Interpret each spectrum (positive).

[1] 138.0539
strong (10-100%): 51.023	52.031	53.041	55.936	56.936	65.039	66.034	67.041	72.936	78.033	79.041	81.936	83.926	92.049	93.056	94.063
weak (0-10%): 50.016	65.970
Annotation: Assigned ions: 78.033 C5H4N+, 65.039 C5H5+, 51.023 C4H3+. Composition C7H8NO2+; not identified further. Likely class: Pyridines and derivatives. Estimated probability 1.00. Retention time: 54 s.

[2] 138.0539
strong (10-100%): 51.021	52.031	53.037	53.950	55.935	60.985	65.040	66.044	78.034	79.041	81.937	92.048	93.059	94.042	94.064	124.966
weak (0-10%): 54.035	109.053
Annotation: Composition C7H8NO2+; not identified further. Likely class: Pyridines and derivatives. Estimated probability 1.00. Retention time: 52 s.

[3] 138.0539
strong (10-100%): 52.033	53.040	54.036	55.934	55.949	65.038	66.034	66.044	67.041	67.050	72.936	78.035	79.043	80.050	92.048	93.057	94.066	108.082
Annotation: Fragments: 94.066 C6H8N+, 78.035 C5H4N+, 65.038 C5H5+, 53.040 C4H5+. Tentative: Trigonelline (C7H7NO2, [M+H]+), C[n+]1cccc(C(=O)[O-])c1, or a close isomer. Belongs to Pyridines and derivatives. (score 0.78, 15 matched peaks). Retention time: 50 s.

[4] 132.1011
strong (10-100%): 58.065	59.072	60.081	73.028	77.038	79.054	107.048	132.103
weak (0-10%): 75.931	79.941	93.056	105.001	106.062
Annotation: Peaks explained: 79.054 C6H7+, 73.028 C3H5O2+, 60.081 C3H10N+, 58.065 C3H8N+. Ion C6H14NO2+, likely [M+H]+ of C6H13NO2; structure open. Estimated probability 0.90. Retention time: 49 s.
Structure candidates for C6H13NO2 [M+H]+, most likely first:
- Beta-alanine betaine, C[N+](C)(C)CCC(=O)[O-] 56%
- something else 44%

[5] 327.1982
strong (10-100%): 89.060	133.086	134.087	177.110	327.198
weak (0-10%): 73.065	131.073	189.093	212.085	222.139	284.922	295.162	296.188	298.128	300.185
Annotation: Main product ions: 177.110 C8H17O4+, 133.086 C6H13O3+, 89.060 C4H9O2+. Best structure, with high confidence: heptaethylene glycol, OCCOCCOCCOCCOCCOCCOCCO (C14H30O8, [M+H]+). Likely class: Organooxygen compounds. Estimated probability 0.93. Retention time: 54 s.
Structure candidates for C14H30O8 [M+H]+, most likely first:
- heptaethylene glycol, OCCOCCOCCOCCOCCOCCOCCO 93%
- something else 7%

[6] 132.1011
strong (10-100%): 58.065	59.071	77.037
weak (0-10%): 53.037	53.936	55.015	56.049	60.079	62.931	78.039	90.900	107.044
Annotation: Fragments: 58.065 C3H8N+, 56.049 C3H6N+. Composition C6H14NO2+; not identified further. Likely class: Organonitrogen compounds. Estimated probability 1.00. Retention time: 49 s.
Structure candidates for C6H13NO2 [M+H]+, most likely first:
- Beta-alanine betaine, C[N+](C)(C)CCC(=O)[O-] 41%
- something else 59%

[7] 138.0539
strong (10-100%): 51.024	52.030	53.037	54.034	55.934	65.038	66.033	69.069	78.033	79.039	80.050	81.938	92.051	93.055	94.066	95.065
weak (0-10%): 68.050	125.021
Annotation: Peaks explained: 78.033 C5H4N+, 65.038 C5H5+, 51.024 C4H3+. Composition C7H8NO2+; not identified further. Likely class: Pyridines and derivatives. Estimated probability 1.00. Retention time: 48 s.

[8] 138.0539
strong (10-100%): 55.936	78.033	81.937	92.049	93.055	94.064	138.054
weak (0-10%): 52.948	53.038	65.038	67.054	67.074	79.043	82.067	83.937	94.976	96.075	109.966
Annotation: Assigned ions: 94.064 C6H8N+, 92.049 C6H6N+. Composition C7H8NO2+; not identified further. Likely class: Pyridines and derivatives. Estimated probability 1.00. Retention time: 46 s.

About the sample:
Source: Antarctic bacteria
MS platform: Agilent QTOF
Study: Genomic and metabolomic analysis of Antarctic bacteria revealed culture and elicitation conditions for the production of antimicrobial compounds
